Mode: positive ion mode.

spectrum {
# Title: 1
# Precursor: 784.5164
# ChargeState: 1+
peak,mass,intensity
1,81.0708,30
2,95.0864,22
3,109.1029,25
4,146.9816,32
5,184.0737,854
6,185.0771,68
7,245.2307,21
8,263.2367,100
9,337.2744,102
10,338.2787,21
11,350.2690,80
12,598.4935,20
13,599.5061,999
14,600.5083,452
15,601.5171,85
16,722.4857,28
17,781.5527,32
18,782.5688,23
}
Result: C42H75NO10P+; most likely C42H74NO10P as [M+H]+. No structure assigned. Confidence 0.97. Retention 8.9 min.
Assigned peaks: 184.0737 C5H15NO4P+; 263.2367 C18H31O+; 337.2744 C21H37O3+; 350.2690 C21H36NO3+; 599.5061 C39H67O4+; 601.5171 C39H69O4+

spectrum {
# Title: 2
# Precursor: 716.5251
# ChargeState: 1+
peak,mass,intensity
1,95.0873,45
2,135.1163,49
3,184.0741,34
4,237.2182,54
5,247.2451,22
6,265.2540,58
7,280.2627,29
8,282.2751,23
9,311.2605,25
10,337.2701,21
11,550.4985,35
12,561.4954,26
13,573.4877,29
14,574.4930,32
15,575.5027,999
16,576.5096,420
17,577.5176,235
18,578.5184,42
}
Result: [M+H]+ of PE 34:2, C39H74NO8P (rule-based lipid annotation). Only the total of carbons and double bonds is known. Retention 9.0 min.
Assigned peaks: 135.1163 C10H15+; 265.2540 C18H33O+; 575.5027 C37H67O4+; 576.5096 C33H71NO4P+; 577.5176 C37H69O4+

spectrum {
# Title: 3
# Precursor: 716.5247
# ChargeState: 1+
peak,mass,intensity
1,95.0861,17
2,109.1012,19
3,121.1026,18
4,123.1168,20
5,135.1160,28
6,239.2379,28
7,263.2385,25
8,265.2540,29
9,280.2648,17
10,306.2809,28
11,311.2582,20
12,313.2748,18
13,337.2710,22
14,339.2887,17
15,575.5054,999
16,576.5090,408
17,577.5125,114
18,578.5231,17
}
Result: Fragments are those of a phosphatidylethanolamine. Mass fits PE 34:2, C39H74NO8P, as [M+H]+. Retention 9.0 min.
Assigned peaks: 575.5054 C37H67O4+

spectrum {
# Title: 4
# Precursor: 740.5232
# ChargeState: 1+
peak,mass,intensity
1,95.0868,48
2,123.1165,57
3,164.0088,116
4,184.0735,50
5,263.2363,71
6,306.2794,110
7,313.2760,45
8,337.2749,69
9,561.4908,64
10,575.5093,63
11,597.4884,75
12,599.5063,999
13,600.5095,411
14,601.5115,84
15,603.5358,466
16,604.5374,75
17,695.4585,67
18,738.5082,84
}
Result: [M+H]+ of PE 36:4, C41H74NO8P (rule-based lipid annotation). Only the total of carbons and double bonds is known. Retention 9.0 min.
Assigned peaks: 95.0868 C7H11+; 123.1165 C9H15+; 263.2363 C18H31O+; 306.2794 C20H36NO+; 313.2760 C19H37O3+; 337.2749 C21H37O3+; 561.4908 C36H65O4+; 599.5063 C39H67O4+; 603.5358 C39H71O4+

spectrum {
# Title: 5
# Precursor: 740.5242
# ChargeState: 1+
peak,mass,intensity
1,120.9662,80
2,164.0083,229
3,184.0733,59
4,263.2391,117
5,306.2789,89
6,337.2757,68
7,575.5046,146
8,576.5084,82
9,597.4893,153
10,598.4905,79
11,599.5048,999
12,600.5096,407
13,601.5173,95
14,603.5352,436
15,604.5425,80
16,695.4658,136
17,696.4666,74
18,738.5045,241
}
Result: The ion is C41H75NO8P+. Confidence 0.95. Retention 9.0 min.
Assigned peaks: 184.0733 C5H15NO4P+; 263.2391 C18H31O+; 306.2789 C20H36NO+; 337.2757 C21H37O3+; 575.5046 C37H67O4+; 599.5048 C39H67O4+; 601.5173 C39H69O4+; 603.5352 C39H71O4+; 695.4658 C39H68O8P+ (C2H7N lost)

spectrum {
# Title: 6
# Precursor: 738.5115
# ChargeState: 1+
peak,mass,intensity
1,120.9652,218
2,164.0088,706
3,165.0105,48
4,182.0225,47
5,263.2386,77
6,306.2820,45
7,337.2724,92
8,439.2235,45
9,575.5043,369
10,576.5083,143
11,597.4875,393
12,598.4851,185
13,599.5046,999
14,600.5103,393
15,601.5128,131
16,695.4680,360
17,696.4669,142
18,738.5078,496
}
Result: C39H74NNaO8P+; most likely C39H74NO8P as [M+Na]+. No structure assigned. Confidence 0.97. Retention 9.1 min.
Assigned peaks: 164.0088 C2H8NNaO4P+; 263.2386 C18H31O+; 439.2235 C21H37NaO6P+; 695.4680 C37H69NaO8P+ (C2H5N lost); 738.5078 C39H74NNaO8P+ precursor

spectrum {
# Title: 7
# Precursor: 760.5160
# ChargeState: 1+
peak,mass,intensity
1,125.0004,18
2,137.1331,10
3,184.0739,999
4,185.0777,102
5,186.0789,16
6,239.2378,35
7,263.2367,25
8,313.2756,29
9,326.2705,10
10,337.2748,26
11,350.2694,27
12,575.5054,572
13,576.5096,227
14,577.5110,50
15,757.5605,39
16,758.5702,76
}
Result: Level 3: PS 34:2 | C40H74NO10P | [M+H]+. Retention 9.3 min.
Assigned peaks: 575.5054 C37H67O4+

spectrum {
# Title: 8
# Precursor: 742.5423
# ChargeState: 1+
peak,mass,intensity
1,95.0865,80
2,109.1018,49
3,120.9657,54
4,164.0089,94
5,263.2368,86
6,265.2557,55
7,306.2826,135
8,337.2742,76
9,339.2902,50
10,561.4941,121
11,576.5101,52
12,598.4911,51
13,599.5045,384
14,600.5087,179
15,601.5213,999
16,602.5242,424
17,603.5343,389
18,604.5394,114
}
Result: Lipid: PE 36:3 (C41H76NO8P, [M+H]+). Retention 9.3 min.
Assigned peaks: 95.0865 C7H11+; 109.1018 C8H13+; 263.2368 C18H31O+; 337.2742 C21H37O3+; 339.2902 C21H39O3+; 576.5101 C33H71NO4P+; 599.5045 C39H67O4+; 601.5213 C39H69O4+; 603.5343 C39H71O4+

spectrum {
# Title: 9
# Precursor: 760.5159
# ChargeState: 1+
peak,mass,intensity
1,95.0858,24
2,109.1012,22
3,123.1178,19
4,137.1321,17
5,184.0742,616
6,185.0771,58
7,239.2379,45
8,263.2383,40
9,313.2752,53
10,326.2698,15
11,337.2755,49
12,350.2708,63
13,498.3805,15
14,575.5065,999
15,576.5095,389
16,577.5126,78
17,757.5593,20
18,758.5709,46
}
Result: phosphatidylserine; PS 34:2; C40H74NO10P; [M+H]+. Retention 9.4 min.
Assigned peaks: 239.2379 C16H31O+; 263.2383 C18H31O+; 313.2752 C19H37O3+; 337.2755 C21H37O3+; 350.2708 C21H36NO3+; 575.5065 C37H67O4+

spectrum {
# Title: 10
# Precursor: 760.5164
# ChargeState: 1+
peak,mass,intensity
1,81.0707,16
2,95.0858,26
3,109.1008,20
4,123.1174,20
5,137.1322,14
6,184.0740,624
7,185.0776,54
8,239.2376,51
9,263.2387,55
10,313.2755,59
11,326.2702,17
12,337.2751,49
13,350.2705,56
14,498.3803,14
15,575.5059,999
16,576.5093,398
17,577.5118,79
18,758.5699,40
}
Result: Lipid: PS 34:2 (C40H74NO10P, [M+H]+). Retention 9.4 min.
Assigned peaks: 239.2376 C16H31O+; 263.2387 C18H31O+; 313.2755 C19H37O3+; 337.2751 C21H37O3+; 350.2705 C21H36NO3+; 575.5059 C37H67O4+

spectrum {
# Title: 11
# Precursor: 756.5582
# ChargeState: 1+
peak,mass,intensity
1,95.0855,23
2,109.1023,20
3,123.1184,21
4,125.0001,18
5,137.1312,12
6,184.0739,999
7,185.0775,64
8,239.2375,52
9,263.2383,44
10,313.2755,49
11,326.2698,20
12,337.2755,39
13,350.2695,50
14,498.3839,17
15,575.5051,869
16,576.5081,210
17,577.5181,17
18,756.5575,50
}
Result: Lipid: PC 34:3 (C42H78NO8P, [M+H]+). Retention 9.5 min.
Assigned peaks: 184.0739 C5H15NO4P+; 239.2375 C16H31O+; 263.2383 C18H31O+; 313.2755 C19H37O3+; 350.2695 C21H36NO3+; 575.5051 C37H67O4+; 756.5575 C42H79NO8P+ precursor

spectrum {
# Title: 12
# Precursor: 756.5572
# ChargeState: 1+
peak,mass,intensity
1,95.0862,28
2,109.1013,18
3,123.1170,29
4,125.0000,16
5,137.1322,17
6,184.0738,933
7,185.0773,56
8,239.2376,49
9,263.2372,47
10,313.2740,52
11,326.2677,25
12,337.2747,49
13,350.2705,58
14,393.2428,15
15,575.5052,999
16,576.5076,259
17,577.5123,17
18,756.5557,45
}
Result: PC 34:3, C42H78NO8P, [M+H]+; phosphatidylcholine by its class-specific fragments. Retention 9.6 min.
Assigned peaks: 184.0738 C5H15NO4P+; 239.2376 C16H31O+; 263.2372 C18H31O+; 313.2740 C19H37O3+; 337.2747 C21H37O3+; 350.2705 C21H36NO3+; 575.5052 C37H67O4+; 756.5557 C42H79NO8P+ precursor

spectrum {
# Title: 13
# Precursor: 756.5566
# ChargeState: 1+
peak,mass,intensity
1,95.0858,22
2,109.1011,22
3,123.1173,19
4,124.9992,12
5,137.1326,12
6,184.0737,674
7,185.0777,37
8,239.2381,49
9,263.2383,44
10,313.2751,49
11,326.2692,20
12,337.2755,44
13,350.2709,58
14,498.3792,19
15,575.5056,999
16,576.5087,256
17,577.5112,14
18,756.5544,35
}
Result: PC 34:3, C42H78NO8P, [M+H]+; phosphatidylcholine by its class-specific fragments. Retention 9.6 min.
Assigned peaks: 184.0737 C5H15NO4P+; 239.2381 C16H31O+; 263.2383 C18H31O+; 313.2751 C19H37O3+; 337.2755 C21H37O3+; 350.2709 C21H36NO3+; 575.5056 C37H67O4+; 756.5544 C42H79NO8P+ precursor

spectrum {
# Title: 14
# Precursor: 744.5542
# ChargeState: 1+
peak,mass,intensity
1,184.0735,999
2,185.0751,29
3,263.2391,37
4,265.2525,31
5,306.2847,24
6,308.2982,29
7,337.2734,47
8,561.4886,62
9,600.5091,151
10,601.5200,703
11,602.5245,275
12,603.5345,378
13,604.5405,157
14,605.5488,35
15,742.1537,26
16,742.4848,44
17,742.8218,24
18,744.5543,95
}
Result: The ion is C41H79NO8P+. Confidence 0.99. Retention 9.7 min.
Assigned peaks: 184.0735 C5H15NO4P+; 337.2734 C21H37O3+; 561.4886 C36H65O4+; 600.5091 C35H71NO4P+; 601.5200 C39H69O4+; 603.5345 C39H71O4+; 744.5543 C41H79NO8P+ precursor

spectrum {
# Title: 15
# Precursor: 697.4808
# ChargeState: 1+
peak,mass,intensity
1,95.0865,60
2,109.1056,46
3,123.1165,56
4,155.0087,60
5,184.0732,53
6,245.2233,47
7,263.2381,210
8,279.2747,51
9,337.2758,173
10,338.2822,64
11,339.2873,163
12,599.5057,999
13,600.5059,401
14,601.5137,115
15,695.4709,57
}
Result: C39H70O8P+; most likely C39H69O8P as [M+H]+. No structure assigned. Likely class: Glycerophospholipids. Confidence 0.95. Retention 9.7 min.
Assigned peaks: 95.0865 C7H11+; 123.1165 C9H15+; 263.2381 C18H31O+; 337.2758 C21H37O3+; 599.5057 C39H67O4+ (H3PO4 lost)

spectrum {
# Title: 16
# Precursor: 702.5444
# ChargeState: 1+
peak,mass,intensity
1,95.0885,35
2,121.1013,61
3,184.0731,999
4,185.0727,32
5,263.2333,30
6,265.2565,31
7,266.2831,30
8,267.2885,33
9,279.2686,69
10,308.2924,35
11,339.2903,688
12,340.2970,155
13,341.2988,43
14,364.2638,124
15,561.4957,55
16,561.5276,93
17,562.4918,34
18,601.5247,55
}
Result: The ion is C39H77NO7P+. Confidence 1.00. Retention 9.8 min.
Assigned peaks: 121.1013 C9H13+; 184.0731 C5H15NO4P+; 279.2686 C19H35O+; 339.2903 C21H39O3+; 561.5276 C37H69O3+

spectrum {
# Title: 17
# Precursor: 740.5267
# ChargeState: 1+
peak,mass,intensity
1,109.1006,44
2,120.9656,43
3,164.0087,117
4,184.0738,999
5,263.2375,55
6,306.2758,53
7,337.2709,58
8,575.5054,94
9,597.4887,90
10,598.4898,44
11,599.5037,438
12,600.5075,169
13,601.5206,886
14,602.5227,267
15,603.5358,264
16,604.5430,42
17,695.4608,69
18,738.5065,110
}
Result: The ion is C41H75NO8P+. Confidence 0.99. Retention 9.8 min.
Assigned peaks: 109.1006 C8H13+; 184.0738 C5H15NO4P+; 263.2375 C18H31O+; 575.5054 C37H67O4+; 599.5037 C39H67O4+; 601.5206 C39H69O4+; 603.5358 C39H71O4+

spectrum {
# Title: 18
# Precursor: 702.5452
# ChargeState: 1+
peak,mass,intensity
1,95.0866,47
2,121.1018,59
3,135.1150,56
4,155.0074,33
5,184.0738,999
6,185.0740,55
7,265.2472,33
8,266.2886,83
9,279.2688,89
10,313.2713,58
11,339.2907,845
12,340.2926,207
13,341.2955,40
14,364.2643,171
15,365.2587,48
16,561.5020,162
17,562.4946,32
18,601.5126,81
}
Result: The ion is C39H77NO7P+. Likely class: Glycerophospholipids. Confidence 1.00. Retention 9.8 min.
Assigned peaks: 95.0866 C7H11+; 121.1018 C9H13+; 184.0738 C5H15NO4P+; 279.2688 C19H35O+; 339.2907 C21H39O3+; 561.5020 C33H70O4P+

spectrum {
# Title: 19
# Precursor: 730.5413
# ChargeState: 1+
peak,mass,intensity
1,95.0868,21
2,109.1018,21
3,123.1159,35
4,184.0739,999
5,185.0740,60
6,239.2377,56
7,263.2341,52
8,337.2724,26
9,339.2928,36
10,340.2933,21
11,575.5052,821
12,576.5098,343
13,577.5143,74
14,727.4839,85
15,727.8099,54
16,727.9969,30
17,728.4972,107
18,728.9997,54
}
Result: PC 32:2, C40H76NO8P, [M+H]+; phosphatidylcholine by its class-specific fragments. Only the total of carbons and double bonds is known. Retention 9.8 min.
Assigned peaks: 184.0739 C5H15NO4P+; 239.2377 C16H31O+; 575.5052 C37H67O4+

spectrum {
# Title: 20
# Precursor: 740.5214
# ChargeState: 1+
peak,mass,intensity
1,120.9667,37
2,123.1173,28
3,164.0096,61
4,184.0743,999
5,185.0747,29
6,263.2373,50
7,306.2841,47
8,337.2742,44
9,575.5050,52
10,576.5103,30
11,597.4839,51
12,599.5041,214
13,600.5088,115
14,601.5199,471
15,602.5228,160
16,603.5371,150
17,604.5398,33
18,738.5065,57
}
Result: The ion is C41H75NO8P+. Confidence 1.00. Retention 9.8 min.
Assigned peaks: 184.0743 C5H15NO4P+; 263.2373 C18H31O+; 337.2742 C21H37O3+; 575.5050 C37H67O4+; 599.5041 C39H67O4+; 600.5088 C35H71NO4P+; 601.5199 C39H69O4+; 603.5371 C39H71O4+

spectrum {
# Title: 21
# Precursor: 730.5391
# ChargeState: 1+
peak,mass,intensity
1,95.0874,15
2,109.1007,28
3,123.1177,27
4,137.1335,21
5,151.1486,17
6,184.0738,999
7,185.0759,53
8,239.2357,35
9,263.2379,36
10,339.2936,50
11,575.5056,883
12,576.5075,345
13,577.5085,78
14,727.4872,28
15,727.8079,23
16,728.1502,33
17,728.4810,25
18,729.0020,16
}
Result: phosphatidylcholine; PC 32:2; C40H76NO8P; [M+H]+. Retention 9.9 min.
Assigned peaks: 184.0738 C5H15NO4P+; 575.5056 C37H67O4+

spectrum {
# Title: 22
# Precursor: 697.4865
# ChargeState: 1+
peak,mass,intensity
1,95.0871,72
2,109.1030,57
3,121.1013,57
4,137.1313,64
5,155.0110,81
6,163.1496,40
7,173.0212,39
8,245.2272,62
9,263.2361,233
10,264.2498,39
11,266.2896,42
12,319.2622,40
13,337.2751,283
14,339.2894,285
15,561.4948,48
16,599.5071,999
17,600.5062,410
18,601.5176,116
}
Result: C39H70O8P+; most likely C39H69O8P as [M+H]+. No structure assigned. Confidence 0.94. Retention 9.9 min.
Assigned peaks: 121.1013 C9H13+; 155.0110 C3H8O5P+; 245.2272 C18H29+; 263.2361 C18H31O+; 319.2622 C21H35O2+; 337.2751 C21H37O3+; 339.2894 C21H39O3+; 599.5071 C39H67O4+ (H3PO4 lost); 601.5176 C39H69O4+ (HO4P lost)

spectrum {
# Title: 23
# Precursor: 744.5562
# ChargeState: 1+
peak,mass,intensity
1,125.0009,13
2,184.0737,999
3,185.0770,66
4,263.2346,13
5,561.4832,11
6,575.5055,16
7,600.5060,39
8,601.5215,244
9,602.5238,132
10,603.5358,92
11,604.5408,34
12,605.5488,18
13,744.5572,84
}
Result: The ion is C41H79NO8P+. Confidence 0.99. Retention 9.9 min.
Assigned peaks: 184.0737 C5H15NO4P+; 601.5215 C39H69O4+; 603.5358 C39H71O4+; 744.5572 C41H79NO8P+ precursor

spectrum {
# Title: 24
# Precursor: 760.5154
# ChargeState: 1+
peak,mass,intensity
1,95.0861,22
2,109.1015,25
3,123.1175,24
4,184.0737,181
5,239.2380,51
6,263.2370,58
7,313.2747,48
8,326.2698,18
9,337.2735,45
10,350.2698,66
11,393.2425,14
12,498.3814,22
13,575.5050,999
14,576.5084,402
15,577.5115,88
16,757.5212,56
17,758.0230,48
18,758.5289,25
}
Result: Fragments are those of a phosphatidylserine. Mass fits PS 34:2, C40H74NO10P, as [M+H]+. Retention 10.0 min.
Assigned peaks: 239.2380 C16H31O+; 263.2370 C18H31O+; 313.2747 C19H37O3+; 337.2735 C21H37O3+; 350.2698 C21H36NO3+; 575.5050 C37H67O4+

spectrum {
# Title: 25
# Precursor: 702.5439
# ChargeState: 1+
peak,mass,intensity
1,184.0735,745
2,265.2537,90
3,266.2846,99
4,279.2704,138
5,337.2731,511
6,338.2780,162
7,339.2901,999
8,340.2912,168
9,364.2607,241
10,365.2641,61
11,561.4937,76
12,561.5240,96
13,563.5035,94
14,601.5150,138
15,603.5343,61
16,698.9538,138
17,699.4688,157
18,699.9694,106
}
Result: The ion is C39H77NO7P+. Confidence 0.99. Retention 10.0 min.
Assigned peaks: 184.0735 C5H15NO4P+; 265.2537 C18H33O+; 266.2846 C18H36N+; 279.2704 C19H35O+; 337.2731 C21H37O3+; 339.2901 C21H39O3+; 364.2607 C18H39NO4P+; 561.5240 C37H69O3+; 563.5035 C36H67O4+; 603.5343 C39H71O4+ (H6NO3P lost)

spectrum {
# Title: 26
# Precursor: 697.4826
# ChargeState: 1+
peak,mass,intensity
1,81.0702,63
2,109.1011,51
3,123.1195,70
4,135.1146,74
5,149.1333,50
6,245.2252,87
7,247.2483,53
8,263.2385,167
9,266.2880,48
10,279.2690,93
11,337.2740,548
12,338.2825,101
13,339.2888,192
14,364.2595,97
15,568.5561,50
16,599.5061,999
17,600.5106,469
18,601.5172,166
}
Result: C39H70O8P+; most likely C39H69O8P as [M+H]+. No structure assigned. Likely class: Glycerophospholipids. Confidence 0.95. Retention 10.0 min.
Assigned peaks: 81.0702 C6H9+; 109.1011 C8H13+; 149.1333 C11H17+; 245.2252 C18H29+; 263.2385 C18H31O+; 279.2690 C19H35O+; 337.2740 C21H37O3+; 339.2888 C21H39O3+; 599.5061 C39H67O4+ (H3PO4 lost); 601.5172 C39H69O4+ (HO4P lost)

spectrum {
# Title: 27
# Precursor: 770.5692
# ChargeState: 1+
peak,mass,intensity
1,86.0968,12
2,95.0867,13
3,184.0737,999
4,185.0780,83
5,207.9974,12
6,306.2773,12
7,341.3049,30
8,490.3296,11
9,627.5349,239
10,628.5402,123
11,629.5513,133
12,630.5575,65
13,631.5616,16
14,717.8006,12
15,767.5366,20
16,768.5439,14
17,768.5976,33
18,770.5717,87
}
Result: The ion is C43H81NO8P+. Confidence 1.00. Retention 10.1 min.
Assigned peaks: 184.0737 C5H15NO4P+; 627.5349 C41H71O4+; 628.5402 C37H75NO4P+; 629.5513 C41H73O4+; 770.5717 C43H81NO8P+ precursor

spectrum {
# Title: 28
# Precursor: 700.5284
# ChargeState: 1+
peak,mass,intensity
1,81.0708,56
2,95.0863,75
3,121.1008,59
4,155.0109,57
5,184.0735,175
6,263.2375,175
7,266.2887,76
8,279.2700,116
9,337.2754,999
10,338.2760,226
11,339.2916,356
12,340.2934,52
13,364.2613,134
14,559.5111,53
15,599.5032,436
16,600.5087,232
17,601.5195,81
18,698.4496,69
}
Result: The ion is C39H75NO7P+. Confidence 1.00. Retention 10.1 min.
Assigned peaks: 81.0708 C6H9+; 95.0863 C7H11+; 121.1008 C9H13+; 155.0109 C3H8O5P+; 184.0735 C5H15NO4P+; 263.2375 C18H31O+; 279.2700 C19H35O+; 337.2754 C21H37O3+; 339.2916 C21H39O3+; 364.2613 C18H39NO4P+; 559.5111 C37H67O3+; 599.5032 C39H67O4+; 600.5087 C35H71NO4P+; 601.5195 C39H69O4+ (H6NO3P lost)

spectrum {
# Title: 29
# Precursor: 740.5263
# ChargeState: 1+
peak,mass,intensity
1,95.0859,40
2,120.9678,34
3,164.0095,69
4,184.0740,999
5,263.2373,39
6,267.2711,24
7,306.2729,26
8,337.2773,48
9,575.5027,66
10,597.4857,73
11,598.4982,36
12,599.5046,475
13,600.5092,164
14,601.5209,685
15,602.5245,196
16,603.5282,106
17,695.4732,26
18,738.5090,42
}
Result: The ion is C41H75NO8P+. Confidence 1.00. Retention 10.1 min.
Assigned peaks: 184.0740 C5H15NO4P+; 575.5027 C37H67O4+; 599.5046 C39H67O4+; 601.5209 C39H69O4+

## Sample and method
Source given for the study: food metagenome
Mass spectrometer: maXis
Preparation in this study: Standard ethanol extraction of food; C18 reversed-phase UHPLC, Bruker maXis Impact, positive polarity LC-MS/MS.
Sample metadata: method: C18 RP-UHPLC, maXis Impact, positive LC-MS/MS; extract: ethanol; material: White_potato_french_fries_NS_as_to_from_fresh_or_frozen
Dataset: GFOP - Food - Plate13 complex
Tags: Global FoodOmics, GFOP, food, complex foods, metabolome, microbiome
